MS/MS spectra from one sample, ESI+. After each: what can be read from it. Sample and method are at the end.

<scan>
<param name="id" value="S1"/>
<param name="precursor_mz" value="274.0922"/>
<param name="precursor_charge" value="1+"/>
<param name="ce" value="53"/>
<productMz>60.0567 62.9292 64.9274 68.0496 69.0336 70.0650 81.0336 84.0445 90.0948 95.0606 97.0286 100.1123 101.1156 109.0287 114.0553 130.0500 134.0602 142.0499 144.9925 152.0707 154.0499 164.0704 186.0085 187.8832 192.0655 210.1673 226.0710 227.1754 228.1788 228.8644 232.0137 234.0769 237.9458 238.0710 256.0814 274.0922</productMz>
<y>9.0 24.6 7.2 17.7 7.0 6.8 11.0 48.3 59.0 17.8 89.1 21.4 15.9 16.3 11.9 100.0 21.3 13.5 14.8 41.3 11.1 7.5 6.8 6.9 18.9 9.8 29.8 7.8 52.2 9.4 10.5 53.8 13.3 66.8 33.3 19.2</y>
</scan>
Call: Tentative composition C11H16NO7+. Retention time: 12.7 min.

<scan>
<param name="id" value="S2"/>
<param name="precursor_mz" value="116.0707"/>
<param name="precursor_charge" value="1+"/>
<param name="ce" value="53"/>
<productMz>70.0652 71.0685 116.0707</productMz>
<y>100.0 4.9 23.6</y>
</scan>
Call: C5H9NO2, seen as [M+H]+; assigned to Proline, O=C(O)C1CCCN1. Likely class: Carboxylic acids and derivatives. Retention time: 12.7 min.
Candidates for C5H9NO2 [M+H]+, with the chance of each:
  Proline, O=C(O)C1CCCN1 0.92
  none of these 0.08

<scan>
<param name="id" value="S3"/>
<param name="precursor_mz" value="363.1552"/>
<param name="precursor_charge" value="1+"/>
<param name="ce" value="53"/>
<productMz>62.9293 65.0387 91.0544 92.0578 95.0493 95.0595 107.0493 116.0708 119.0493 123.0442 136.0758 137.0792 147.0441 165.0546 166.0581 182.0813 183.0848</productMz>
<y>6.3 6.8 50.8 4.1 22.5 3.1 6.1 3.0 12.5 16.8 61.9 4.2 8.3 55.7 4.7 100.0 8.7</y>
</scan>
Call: Composition C18H23N2O6+; not identified further. Likely class: Carboxylic acids and derivatives. Retention time: 12.7 min.

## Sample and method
Acquired on: Thermo Q Exactive Orbitrap
Method: MS/MS positive mode
Run type: pooled QC
This injection: material: Cultured cells; chromatography: HILIC; SeQuant ZIC-pHILIC (150 x 4.2 mm, 5 um)
Data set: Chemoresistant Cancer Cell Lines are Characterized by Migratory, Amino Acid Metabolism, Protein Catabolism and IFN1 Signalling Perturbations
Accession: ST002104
